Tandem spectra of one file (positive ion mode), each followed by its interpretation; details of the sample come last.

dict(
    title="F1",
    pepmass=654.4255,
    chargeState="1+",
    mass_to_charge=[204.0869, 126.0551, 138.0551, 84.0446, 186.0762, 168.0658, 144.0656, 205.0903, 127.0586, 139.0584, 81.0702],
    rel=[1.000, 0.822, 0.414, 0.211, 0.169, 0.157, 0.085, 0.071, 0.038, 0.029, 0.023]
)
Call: Ion formula C35H60NO10+; adduct and structure open. (p = 0.94). Retention 3.2 min.
Assigned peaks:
204.0869: C8H14NO5+
186.0762: C8H12NO4+
168.0658: C8H10NO3+
144.0656: C6H10NO3+
138.0551: C7H8NO2+
126.0551: C6H8NO2+
84.0446: C4H6NO+

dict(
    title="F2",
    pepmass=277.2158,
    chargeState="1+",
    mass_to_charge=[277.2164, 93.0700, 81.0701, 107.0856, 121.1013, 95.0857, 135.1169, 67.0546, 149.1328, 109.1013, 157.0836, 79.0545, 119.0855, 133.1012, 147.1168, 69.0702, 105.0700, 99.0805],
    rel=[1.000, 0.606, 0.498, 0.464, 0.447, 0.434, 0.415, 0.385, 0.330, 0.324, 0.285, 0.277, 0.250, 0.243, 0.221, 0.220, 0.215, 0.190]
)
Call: Ion formula C18H29O2+; adduct and structure open. Class: Fatty Acyls. (p = 1.00). Retention 3.2 min.
Assigned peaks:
277.2164: C18H29O2+ (precursor)
149.1328: C11H17+
147.1168: C11H15+
135.1169: C10H15+
133.1012: C10H13+
121.1013: C9H13+
119.0855: C9H11+
109.1013: C8H13+
107.0856: C8H11+
105.0700: C8H9+
99.0805: C6H11O+
95.0857: C7H11+
93.0700: C7H9+
81.0701: C6H9+
79.0545: C6H7+
69.0702: C5H9+
67.0546: C5H7+

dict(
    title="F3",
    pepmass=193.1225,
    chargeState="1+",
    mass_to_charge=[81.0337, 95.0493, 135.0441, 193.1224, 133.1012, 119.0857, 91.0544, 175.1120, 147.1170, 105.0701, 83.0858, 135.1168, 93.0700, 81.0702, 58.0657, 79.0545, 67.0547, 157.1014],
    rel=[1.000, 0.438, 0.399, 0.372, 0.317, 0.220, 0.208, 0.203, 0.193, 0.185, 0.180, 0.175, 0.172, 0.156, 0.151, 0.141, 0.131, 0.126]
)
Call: Ion formula C12H17O2+; adduct and structure open. (p = 0.99). Retention 3.2 min.
Assigned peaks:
193.1224: C12H17O2+ (precursor)
175.1120: C12H15O+ loss of H2O
157.1014: C12H13+ loss of 2 H2O
147.1170: C11H15+ loss of CH2O2
135.1168: C10H15+ loss of C2H2O2
135.0441: C8H7O2+ loss of C4H10
133.1012: C10H13+ loss of C2H4O2
119.0857: C9H11+ loss of C3H6O2
105.0701: C8H9+ loss of C4H8O2
95.0493: C6H7O+ loss of C6H10O
93.0700: C7H9+
91.0544: C7H7+
83.0858: C6H11+
81.0702: C6H9+
81.0337: C5H5O+
79.0545: C6H7+
67.0547: C5H7+

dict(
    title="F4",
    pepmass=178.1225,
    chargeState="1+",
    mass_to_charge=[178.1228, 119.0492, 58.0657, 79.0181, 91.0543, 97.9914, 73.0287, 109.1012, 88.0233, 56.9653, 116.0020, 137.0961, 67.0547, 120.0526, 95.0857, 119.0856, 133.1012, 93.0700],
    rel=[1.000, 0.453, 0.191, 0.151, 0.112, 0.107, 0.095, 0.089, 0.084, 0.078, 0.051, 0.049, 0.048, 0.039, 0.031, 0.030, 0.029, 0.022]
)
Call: C11H16NO+; most likely C11H16NO as [M]+. No structure assigned. (p = 0.93). Retention 3.2 min.
Possible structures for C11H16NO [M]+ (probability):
trimethyl(phenacyl)azanium, C[N+](C)(C)CC(=O)c1ccccc1 0.44
something else 0.56
Assigned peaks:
178.1228: C11H16NO+ (precursor)
137.0961: C9H13O+ loss of C2H3N
133.1012: C10H13+ loss of CH3NO
119.0856: C9H11+ loss of C2H5NO
119.0492: C8H7O+ loss of C3H9N
109.1012: C8H13+ loss of C3H3NO
95.0857: C7H11+ loss of C4H5NO
93.0700: C7H9+ loss of C4H7NO
91.0543: C7H7+ loss of C4H9NO
79.0181: C5H3O+ loss of C6H13N
67.0547: C5H7+
58.0657: C3H8N+

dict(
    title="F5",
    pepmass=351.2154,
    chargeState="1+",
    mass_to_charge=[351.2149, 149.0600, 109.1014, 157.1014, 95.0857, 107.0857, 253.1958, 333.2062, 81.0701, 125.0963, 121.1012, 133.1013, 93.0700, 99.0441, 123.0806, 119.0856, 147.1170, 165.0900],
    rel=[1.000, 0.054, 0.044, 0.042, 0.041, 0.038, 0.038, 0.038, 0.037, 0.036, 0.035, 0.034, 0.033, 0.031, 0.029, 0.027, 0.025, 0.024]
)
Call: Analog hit: FA 18:3;O2 | [M+H-H2O]+ | delta +58.0055 | +C2H2O2. Ion formula C20H31O5+. The formula is firmer than the structure. Retention 3.2 min.
Assigned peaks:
351.2149: C20H31O5+ (precursor)
333.2062: C20H29O4+ loss of H2O
165.0900: C10H13O2+
157.1014: C12H13+
149.0600: C9H9O2+
147.1170: C11H15+
133.1013: C10H13+
125.0963: C8H13O+
123.0806: C8H11O+
121.1012: C9H13+
119.0856: C9H11+
109.1014: C8H13+
107.0857: C8H11+
95.0857: C7H11+
93.0700: C7H9+
81.0701: C6H9+

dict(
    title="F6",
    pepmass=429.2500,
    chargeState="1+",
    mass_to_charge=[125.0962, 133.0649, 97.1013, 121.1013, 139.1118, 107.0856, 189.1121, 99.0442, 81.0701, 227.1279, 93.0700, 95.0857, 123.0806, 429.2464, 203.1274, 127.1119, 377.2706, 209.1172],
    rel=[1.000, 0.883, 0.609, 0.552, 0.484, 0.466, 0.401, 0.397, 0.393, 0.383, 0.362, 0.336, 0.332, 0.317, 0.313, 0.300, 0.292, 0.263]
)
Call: Ion formula C22H37O8+; adduct and structure open. (p = 0.98). Retention 3.2 min.
Assigned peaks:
429.2464: C22H37O8+ (precursor)
227.1279: C12H19O4+
209.1172: C12H17O3+
203.1274: C10H19O4+
189.1121: C9H17O4+
139.1118: C9H15O+
133.0649: C9H9O+
127.1119: C8H15O+
125.0962: C8H13O+
123.0806: C8H11O+
121.1013: C9H13+
107.0856: C8H11+
99.0442: C5H7O2+
97.1013: C7H13+
95.0857: C7H11+
93.0700: C7H9+
81.0701: C6H9+

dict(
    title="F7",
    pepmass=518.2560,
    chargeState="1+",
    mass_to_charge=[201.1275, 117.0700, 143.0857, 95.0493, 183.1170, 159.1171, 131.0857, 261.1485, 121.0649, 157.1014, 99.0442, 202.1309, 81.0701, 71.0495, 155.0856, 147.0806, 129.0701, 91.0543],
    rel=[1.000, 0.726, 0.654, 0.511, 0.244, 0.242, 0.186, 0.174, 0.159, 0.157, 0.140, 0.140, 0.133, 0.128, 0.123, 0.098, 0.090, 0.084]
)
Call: C24H40NO11+; most likely C24H36O11 as [M+NH4]+. No structure assigned. (p = 0.96). Retention 3.2 min.
Assigned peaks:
261.1485: C16H21O3+
201.1275: C14H17O+
183.1170: C14H15+
159.1171: C12H15+
157.1014: C12H13+
155.0856: C12H11+
147.0806: C10H11O+
143.0857: C11H11+
131.0857: C10H11+
129.0701: C10H9+
121.0649: C8H9O+
117.0700: C9H9+
99.0442: C5H7O2+
95.0493: C6H7O+
91.0543: C7H7+
81.0701: C6H9+
71.0495: C4H7O+

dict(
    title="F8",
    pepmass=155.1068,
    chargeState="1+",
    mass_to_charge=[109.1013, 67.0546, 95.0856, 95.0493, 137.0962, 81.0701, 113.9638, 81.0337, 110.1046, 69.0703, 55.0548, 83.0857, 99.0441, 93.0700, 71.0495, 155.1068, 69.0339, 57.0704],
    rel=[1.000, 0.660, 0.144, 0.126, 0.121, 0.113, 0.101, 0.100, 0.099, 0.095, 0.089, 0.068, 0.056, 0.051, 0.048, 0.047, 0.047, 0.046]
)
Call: Ion formula C9H15O2+; adduct and structure open. (p = 1.00). Retention 3.2 min.
Assigned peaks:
155.1068: C9H15O2+ (precursor)
137.0962: C9H13O+ loss of H2O
109.1013: C8H13+ loss of CH2O2
99.0441: C5H7O2+ loss of C4H8
95.0856: C7H11+ loss of C2H4O2
95.0493: C6H7O+ loss of C3H8O
93.0700: C7H9+ loss of C2H6O2
83.0857: C6H11+ loss of C3H4O2
81.0701: C6H9+ loss of C3H6O2
81.0337: C5H5O+ loss of C4H10O
71.0495: C4H7O+ loss of C5H8O
69.0703: C5H9+ loss of C4H6O2
69.0339: C4H5O+ loss of C5H10O
67.0546: C5H7+ loss of C4H8O2
57.0704: C4H9+ loss of C5H6O2
55.0548: C4H7+

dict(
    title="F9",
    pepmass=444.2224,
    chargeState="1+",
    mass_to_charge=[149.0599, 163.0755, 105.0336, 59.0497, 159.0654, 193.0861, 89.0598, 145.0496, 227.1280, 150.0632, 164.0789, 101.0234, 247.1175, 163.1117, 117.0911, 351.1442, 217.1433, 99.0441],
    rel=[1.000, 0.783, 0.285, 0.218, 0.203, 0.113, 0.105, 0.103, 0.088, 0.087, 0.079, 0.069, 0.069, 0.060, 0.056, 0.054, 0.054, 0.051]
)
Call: C21H34NO9+; most likely C21H30O9 as [M+NH4]+. No structure assigned. Class: Benzene and substituted derivatives. (p = 0.96). Retention 3.2 min.
Assigned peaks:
351.1442: C18H23O7+ loss of C3H11NO2
247.1175: C11H19O6+
227.1280: C12H19O4+
217.1433: C11H21O4+
193.0861: C11H13O3+
163.1117: C11H15O+
163.0755: C10H11O2+
159.0654: C7H11O4+
149.0599: C9H9O2+
145.0496: C6H9O4+
117.0911: C6H13O2+
105.0336: C7H5O+
101.0234: C4H5O3+
99.0441: C5H7O2+
89.0598: C4H9O2+
59.0497: C3H7O+

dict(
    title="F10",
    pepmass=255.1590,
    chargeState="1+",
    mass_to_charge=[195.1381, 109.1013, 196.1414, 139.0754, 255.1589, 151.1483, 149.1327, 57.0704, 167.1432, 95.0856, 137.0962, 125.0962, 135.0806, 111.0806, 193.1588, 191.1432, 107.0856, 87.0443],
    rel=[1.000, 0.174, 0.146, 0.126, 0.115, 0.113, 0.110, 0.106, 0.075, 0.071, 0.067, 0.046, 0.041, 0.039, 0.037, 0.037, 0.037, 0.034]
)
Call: Ion formula C14H23O4+; adduct and structure open. (p = 0.99). Retention 3.3 min.
Assigned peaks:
255.1589: C14H23O4+ (precursor)
195.1381: C12H19O2+ loss of C2H4O2
167.1432: C11H19O+ loss of C3H4O3
151.1483: C11H19+
149.1327: C11H17+
139.0754: C8H11O2+
137.0962: C9H13O+
135.0806: C9H11O+
125.0962: C8H13O+
109.1013: C8H13+
95.0856: C7H11+
57.0704: C4H9+

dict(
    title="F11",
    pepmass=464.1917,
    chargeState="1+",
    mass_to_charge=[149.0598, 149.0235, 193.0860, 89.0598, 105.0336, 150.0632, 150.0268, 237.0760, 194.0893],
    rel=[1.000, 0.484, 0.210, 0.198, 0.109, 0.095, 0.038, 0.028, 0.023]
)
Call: C23H30NO9+; most likely C23H26O9 as [M+NH4]+. No structure assigned. Class: Benzene and substituted derivatives. (p = 0.99). Retention 3.3 min.
Possible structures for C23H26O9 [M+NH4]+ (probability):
O=C(OCCOCCOC(=O)c1ccccc1C(=O)OCCOCCO)c1ccccc1 (in silico) 0.23
something else 0.77
Assigned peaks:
193.0860: C11H13O3+
149.0598: C9H9O2+
149.0235: C8H5O3+
105.0336: C7H5O+
89.0598: C4H9O2+

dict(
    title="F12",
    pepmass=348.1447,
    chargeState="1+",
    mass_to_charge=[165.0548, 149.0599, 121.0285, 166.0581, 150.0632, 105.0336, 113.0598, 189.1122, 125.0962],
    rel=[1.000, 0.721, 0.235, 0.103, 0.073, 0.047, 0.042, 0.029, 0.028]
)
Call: C18H22NO6+; most likely C18H18O6 as [M+NH4]+. No structure assigned. Class: Benzene and substituted derivatives. (p = 0.98). Retention 3.3 min.
Possible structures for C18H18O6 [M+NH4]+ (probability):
O=C(OCCOCCOC(=O)c1ccc(O)cc1)c1ccccc1 (in silico) 0.12
O=C(OCCOCCOC(=O)c1ccccc1O)c1ccccc1 (in silico) 0.04
O=C(OCCOCCOC(=O)c1cccc(O)c1)c1ccccc1 (in silico) 0.04
something else 0.80
Assigned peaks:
165.0548: C9H9O3+
149.0599: C9H9O2+
121.0285: C7H5O2+
113.0598: C6H9O2+
105.0336: C7H5O+

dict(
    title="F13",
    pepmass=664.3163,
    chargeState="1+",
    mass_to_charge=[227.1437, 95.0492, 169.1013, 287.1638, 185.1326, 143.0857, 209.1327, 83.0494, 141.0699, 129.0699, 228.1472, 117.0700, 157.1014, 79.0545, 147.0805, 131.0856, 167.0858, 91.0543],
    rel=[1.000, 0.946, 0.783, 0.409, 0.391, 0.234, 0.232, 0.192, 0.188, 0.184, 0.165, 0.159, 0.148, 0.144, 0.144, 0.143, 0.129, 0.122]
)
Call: C30H50NO15+; most likely C30H46O15 as [M+NH4]+. No structure assigned. (p = 0.92). Retention 3.4 min.
Assigned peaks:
287.1638: C18H23O3+
227.1437: C16H19O+
209.1327: C16H17+
185.1326: C14H17+
169.1013: C13H13+
167.0858: C13H11+
157.1014: C12H13+
147.0805: C10H11O+
143.0857: C11H11+
141.0699: C11H9+
131.0856: C10H11+
129.0699: C10H9+
117.0700: C9H9+
95.0492: C6H7O+
91.0543: C7H7+
83.0494: C5H7O+
79.0545: C6H7+

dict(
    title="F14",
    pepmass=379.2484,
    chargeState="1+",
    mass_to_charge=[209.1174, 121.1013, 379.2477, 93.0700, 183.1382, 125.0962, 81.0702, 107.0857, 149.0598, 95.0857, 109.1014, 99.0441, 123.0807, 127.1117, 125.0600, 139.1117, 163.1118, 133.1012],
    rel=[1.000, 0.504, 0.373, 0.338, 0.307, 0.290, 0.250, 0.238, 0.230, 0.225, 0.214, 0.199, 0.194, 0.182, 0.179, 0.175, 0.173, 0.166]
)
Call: C22H35O5+; most likely C22H34O5 as [M+H]+. No structure assigned. (p = 0.81). Retention 3.4 min.
Assigned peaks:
379.2477: C22H35O5+ (precursor)
209.1174: C12H17O3+
183.1382: C11H19O2+
163.1118: C11H15O+
149.0598: C9H9O2+
139.1117: C9H15O+
133.1012: C10H13+
127.1117: C8H15O+
125.0962: C8H13O+
125.0600: C7H9O2+
123.0807: C8H11O+
121.1013: C9H13+
109.1014: C8H13+
107.0857: C8H11+
99.0441: C5H7O2+
95.0857: C7H11+
93.0700: C7H9+
81.0702: C6H9+

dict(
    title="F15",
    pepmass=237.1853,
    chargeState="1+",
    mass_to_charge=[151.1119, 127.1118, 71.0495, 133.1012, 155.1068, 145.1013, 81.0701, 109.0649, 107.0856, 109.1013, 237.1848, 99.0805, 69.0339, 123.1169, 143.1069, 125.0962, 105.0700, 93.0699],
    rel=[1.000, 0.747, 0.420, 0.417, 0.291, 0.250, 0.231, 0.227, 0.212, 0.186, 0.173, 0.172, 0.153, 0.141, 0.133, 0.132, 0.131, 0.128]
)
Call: Ion formula C15H25O2+; adduct and structure open. (p = 1.00). Retention 3.4 min.
Assigned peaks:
237.1848: C15H25O2+ (precursor)
155.1068: C9H15O2+ loss of C6H10
151.1119: C10H15O+ loss of C5H10O
143.1069: C8H15O2+ loss of C7H10
133.1012: C10H13+
127.1118: C8H15O+
125.0962: C8H13O+
123.1169: C9H15+
109.1013: C8H13+
109.0649: C7H9O+
107.0856: C8H11+
105.0700: C8H9+
99.0805: C6H11O+
93.0699: C7H9+
81.0701: C6H9+
71.0495: C4H7O+
69.0339: C4H5O+

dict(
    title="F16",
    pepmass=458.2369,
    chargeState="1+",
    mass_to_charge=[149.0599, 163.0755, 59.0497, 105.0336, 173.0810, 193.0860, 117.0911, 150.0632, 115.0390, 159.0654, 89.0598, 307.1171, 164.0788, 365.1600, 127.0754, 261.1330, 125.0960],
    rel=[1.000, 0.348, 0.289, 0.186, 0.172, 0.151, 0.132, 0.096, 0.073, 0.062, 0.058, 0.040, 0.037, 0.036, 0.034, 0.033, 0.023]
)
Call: C22H36NO9+; most likely C22H32O9 as [M+NH4]+. No structure assigned. Class: Benzene and substituted derivatives. (p = 0.96). Retention 3.4 min.
Assigned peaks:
193.0860: C11H13O3+
173.0810: C8H13O4+
163.0755: C10H11O2+
159.0654: C7H11O4+
149.0599: C9H9O2+
117.0911: C6H13O2+
115.0390: C5H7O3+
105.0336: C7H5O+
89.0598: C4H9O2+
59.0497: C3H7O+

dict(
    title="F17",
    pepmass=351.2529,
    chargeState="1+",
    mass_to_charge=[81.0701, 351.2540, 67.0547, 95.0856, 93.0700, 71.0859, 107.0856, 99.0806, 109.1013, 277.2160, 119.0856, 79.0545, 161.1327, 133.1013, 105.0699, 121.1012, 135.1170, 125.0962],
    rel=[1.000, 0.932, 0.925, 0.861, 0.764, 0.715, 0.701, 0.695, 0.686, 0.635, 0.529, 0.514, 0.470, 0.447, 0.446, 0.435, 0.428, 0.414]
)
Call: Ion formula C21H35O4+; adduct and structure open. (p = 1.00). Retention 3.4 min.
Assigned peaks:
351.2540: C21H35O4+ (precursor)
277.2160: C18H29O2+ loss of C3H6O2
161.1327: C12H17+
135.1170: C10H15+
133.1013: C10H13+
125.0962: C8H13O+
121.1012: C9H13+
119.0856: C9H11+
109.1013: C8H13+
107.0856: C8H11+
105.0699: C8H9+
99.0806: C6H11O+
95.0856: C7H11+
93.0700: C7H9+
81.0701: C6H9+
79.0545: C6H7+
71.0859: C5H11+
67.0547: C5H7+

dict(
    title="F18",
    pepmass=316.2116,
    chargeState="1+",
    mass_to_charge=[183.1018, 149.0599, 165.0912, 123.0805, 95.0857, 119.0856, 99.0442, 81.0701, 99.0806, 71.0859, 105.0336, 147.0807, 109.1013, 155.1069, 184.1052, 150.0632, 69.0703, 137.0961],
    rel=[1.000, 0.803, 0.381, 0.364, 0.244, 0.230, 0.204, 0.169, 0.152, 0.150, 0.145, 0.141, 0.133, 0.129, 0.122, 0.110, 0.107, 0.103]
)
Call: C16H30NO5+; most likely C16H26O5 as [M+NH4]+. No structure assigned. (p = 0.97). Retention 3.4 min.
Assigned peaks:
183.1018: C10H15O3+
165.0912: C10H13O2+
155.1069: C9H15O2+
149.0599: C9H9O2+
147.0807: C10H11O+
137.0961: C9H13O+
123.0805: C8H11O+
119.0856: C9H11+
109.1013: C8H13+
105.0336: C7H5O+
99.0806: C6H11O+
99.0442: C5H7O2+
95.0857: C7H11+
81.0701: C6H9+
71.0859: C5H11+
69.0703: C5H9+

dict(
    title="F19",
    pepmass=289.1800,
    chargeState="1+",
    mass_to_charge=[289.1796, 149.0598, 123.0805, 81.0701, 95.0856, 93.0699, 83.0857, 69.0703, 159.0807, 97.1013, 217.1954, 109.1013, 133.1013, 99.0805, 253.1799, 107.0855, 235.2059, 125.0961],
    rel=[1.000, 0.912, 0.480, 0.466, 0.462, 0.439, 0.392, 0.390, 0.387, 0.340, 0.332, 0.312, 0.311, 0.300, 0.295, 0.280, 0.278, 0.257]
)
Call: Ion formula C18H25O3+; adduct and structure open. (p = 1.00). Retention 3.5 min.
Assigned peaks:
289.1796: C18H25O3+ (precursor)
217.1954: C16H25+ loss of C2O3
159.0807: C11H11O+
149.0598: C9H9O2+
133.1013: C10H13+
125.0961: C8H13O+
123.0805: C8H11O+
109.1013: C8H13+
107.0855: C8H11+
99.0805: C6H11O+
97.1013: C7H13+
95.0856: C7H11+
93.0699: C7H9+
83.0857: C6H11+
81.0701: C6H9+
69.0703: C5H9+

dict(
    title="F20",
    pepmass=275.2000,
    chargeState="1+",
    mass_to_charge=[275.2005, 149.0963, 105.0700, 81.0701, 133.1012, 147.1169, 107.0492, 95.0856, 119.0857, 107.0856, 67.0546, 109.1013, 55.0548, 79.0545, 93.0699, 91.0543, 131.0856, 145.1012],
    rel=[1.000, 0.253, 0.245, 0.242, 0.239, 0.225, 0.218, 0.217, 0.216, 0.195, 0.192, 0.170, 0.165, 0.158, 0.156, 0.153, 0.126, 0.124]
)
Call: Ion formula C18H27O2+; adduct and structure open. Possibly formed in the source. (p = 1.00). Retention 3.5 min.
Assigned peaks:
275.2005: C18H27O2+ (precursor)
149.0963: C10H13O+
147.1169: C11H15+
145.1012: C11H13+
133.1012: C10H13+
131.0856: C10H11+
119.0857: C9H11+
109.1013: C8H13+
107.0856: C8H11+
107.0492: C7H7O+
105.0700: C8H9+
95.0856: C7H11+
93.0699: C7H9+
91.0543: C7H7+
81.0701: C6H9+
79.0545: C6H7+
67.0546: C5H7+
55.0548: C4H7+

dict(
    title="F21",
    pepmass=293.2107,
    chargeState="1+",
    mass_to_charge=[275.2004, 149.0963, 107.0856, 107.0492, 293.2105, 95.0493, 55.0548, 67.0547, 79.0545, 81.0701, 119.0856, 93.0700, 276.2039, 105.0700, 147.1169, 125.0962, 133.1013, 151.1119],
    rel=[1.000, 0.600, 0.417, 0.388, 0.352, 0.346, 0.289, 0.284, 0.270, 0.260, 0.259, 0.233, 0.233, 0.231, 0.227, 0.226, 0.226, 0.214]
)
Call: Ion formula C18H29O3+; adduct and structure open. Class: Fatty Acyls. (p = 1.00). Retention 3.5 min.
Assigned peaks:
293.2105: C18H29O3+ (precursor)
275.2004: C18H27O2+ loss of H2O
151.1119: C10H15O+
149.0963: C10H13O+
147.1169: C11H15+
133.1013: C10H13+
125.0962: C8H13O+
119.0856: C9H11+
107.0856: C8H11+
107.0492: C7H7O+
105.0700: C8H9+
95.0493: C6H7O+
93.0700: C7H9+
81.0701: C6H9+
79.0545: C6H7+
67.0547: C5H7+
55.0548: C4H7+

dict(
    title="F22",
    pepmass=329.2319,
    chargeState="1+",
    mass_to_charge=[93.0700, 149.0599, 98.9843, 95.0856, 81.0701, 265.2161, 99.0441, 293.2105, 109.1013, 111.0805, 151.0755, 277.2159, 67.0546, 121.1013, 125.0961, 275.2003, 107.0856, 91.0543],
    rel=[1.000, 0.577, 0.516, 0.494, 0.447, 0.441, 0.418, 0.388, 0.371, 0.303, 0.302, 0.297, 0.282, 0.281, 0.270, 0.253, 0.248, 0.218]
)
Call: Ion formula C18H33O5+; adduct and structure open. (p = 0.99). Retention 3.5 min.
Assigned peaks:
293.2105: C18H29O3+ loss of 2 H2O
275.2003: C18H27O2+ loss of 3 H2O
265.2161: C17H29O2+ loss of CH2O2 + H2O
151.0755: C9H11O2+
149.0599: C9H9O2+
125.0961: C8H13O+
121.1013: C9H13+
111.0805: C7H11O+
109.1013: C8H13+
107.0856: C8H11+
99.0441: C5H7O2+
95.0856: C7H11+
93.0700: C7H9+
91.0543: C7H7+
81.0701: C6H9+
67.0546: C5H7+

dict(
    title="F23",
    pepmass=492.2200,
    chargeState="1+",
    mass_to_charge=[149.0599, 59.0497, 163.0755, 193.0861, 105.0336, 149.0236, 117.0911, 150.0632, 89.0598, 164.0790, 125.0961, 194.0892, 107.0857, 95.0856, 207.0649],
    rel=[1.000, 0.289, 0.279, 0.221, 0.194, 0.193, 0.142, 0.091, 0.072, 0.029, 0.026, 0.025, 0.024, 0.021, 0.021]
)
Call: C25H34NO9+; most likely C25H30O9 as [M+NH4]+. No structure assigned. Class: Benzene and substituted derivatives. (p = 0.97). Retention 3.6 min.
Assigned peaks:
193.0861: C11H13O3+
163.0755: C10H11O2+
149.0599: C9H9O2+
149.0236: C8H5O3+
117.0911: C6H13O2+
105.0336: C7H5O+
89.0598: C4H9O2+
59.0497: C3H7O+

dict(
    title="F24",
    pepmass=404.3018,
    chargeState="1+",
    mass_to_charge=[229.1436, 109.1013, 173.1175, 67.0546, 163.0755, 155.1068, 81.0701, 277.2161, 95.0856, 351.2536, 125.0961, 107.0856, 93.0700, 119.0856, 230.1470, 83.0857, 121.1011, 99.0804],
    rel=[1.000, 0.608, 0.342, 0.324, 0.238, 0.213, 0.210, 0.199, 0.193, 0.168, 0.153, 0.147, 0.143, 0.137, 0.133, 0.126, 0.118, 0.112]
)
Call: C21H42NO6+; most likely C21H38O6 as [M+NH4]+. No structure assigned. (p = 0.97). Retention 3.6 min.
Assigned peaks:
351.2536: C21H35O4+ loss of 2 H2O + NH3
277.2161: C18H29O2+
229.1436: C12H21O4+
173.1175: C9H17O3+
163.0755: C10H11O2+
155.1068: C9H15O2+
125.0961: C8H13O+
121.1011: C9H13+
119.0856: C9H11+
109.1013: C8H13+
107.0856: C8H11+
99.0804: C6H11O+
95.0856: C7H11+
93.0700: C7H9+
83.0857: C6H11+
81.0701: C6H9+
67.0546: C5H7+

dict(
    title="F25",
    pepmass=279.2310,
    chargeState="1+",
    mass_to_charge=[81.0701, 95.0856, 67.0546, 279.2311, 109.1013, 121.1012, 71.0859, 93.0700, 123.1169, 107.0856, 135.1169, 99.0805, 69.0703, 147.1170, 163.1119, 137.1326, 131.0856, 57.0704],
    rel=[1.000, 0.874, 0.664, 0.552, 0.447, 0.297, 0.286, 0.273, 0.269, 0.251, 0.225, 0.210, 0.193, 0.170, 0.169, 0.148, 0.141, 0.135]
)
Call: Ion formula C18H31O2+; adduct and structure open. Class: Fatty Acyls. (p = 1.00). Retention 3.6 min.
Assigned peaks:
279.2311: C18H31O2+ (precursor)
163.1119: C11H15O+
147.1170: C11H15+
137.1326: C10H17+
135.1169: C10H15+
131.0856: C10H11+
123.1169: C9H15+
121.1012: C9H13+
109.1013: C8H13+
107.0856: C8H11+
99.0805: C6H11O+
95.0856: C7H11+
93.0700: C7H9+
81.0701: C6H9+
71.0859: C5H11+
69.0703: C5H9+
67.0546: C5H7+
57.0704: C4H9+

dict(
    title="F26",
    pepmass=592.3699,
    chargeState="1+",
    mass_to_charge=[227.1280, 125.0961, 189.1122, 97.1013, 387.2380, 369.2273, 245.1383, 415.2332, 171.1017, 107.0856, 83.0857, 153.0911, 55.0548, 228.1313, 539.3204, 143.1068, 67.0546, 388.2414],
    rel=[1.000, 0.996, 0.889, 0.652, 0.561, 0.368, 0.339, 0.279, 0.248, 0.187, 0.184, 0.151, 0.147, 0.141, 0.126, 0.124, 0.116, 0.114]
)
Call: C29H54NO11+; most likely C29H50O11 as [M+NH4]+. No structure assigned. (p = 1.00). Retention 3.6 min.
Assigned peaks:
539.3204: C29H47O9+ loss of 2 H2O + NH3
415.2332: C21H35O8+
387.2380: C20H35O7+
369.2273: C20H33O6+
245.1383: C12H21O5+
227.1280: C12H19O4+
189.1122: C9H17O4+
171.1017: C9H15O3+
153.0911: C9H13O2+
143.1068: C8H15O2+
125.0961: C8H13O+
107.0856: C8H11+
97.1013: C7H13+
83.0857: C6H11+
67.0546: C5H7+
55.0548: C4H7+

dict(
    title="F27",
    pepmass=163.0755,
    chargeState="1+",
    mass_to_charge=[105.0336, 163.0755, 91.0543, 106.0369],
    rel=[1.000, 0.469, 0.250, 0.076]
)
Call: Ion formula C10H11O2+; adduct and structure open. (p = 1.00). Retention 3.6 min.
Possible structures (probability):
Allyl benzoate, C=CCOC(=O)c1ccccc1 as [M+H]+ 0.21
Benzoylacetone, CC(=O)CC(=O)c1ccccc1 as [M+H]+ 0.11
3-hydroxypropyl benzoate, O=C(OCCCO)c1ccccc1 as [M+H-H2O]+ 0.06
something else 0.62
Assigned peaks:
163.0755: C10H11O2+ (precursor)
105.0336: C7H5O+ loss of C3H6O
91.0543: C7H7+ loss of C3H4O2

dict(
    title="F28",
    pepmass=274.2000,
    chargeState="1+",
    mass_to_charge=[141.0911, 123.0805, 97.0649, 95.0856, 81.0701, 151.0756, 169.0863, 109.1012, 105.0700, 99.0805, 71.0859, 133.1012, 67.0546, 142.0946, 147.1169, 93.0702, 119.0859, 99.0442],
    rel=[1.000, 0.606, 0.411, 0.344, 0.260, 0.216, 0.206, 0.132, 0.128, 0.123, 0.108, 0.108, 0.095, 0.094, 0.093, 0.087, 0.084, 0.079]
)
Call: C14H28NO4+; most likely C14H24O4 as [M+NH4]+. No structure assigned. (p = 0.95). Retention 3.6 min.
Assigned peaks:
147.1169: C11H15+
141.0911: C8H13O2+
133.1012: C10H13+
123.0805: C8H11O+
119.0859: C9H11+
109.1012: C8H13+
105.0700: C8H9+
99.0805: C6H11O+
99.0442: C5H7O2+
97.0649: C6H9O+
95.0856: C7H11+
93.0702: C7H9+
81.0701: C6H9+
71.0859: C5H11+
67.0546: C5H7+

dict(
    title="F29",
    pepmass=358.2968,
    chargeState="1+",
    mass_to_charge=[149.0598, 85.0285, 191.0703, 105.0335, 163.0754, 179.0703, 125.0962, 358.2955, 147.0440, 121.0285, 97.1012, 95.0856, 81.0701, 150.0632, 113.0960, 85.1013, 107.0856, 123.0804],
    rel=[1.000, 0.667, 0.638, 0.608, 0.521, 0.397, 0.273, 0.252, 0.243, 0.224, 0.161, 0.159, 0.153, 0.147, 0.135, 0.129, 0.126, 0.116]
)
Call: Level 3: CAR 13:0 | C20H39NO4 | [M+H]+. Retention 3.6 min.
Assigned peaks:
358.2955: C20H40NO4+ (precursor)
163.0754: C10H11O2+
149.0598: C9H9O2+
125.0962: C8H13O+
123.0804: C8H11O+
121.0285: C7H5O2+
113.0960: C7H13O+
107.0856: C8H11+
105.0335: C7H5O+
97.1012: C7H13+
95.0856: C7H11+
85.1013: C6H13+
85.0285: C4H5O2+
81.0701: C6H9+

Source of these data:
Organism: Homo sapiens
Acquired on: Q Exactive
Time: day 4
Method: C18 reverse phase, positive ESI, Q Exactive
Material: feces
Extract: ethanol-water (9:1)
Repository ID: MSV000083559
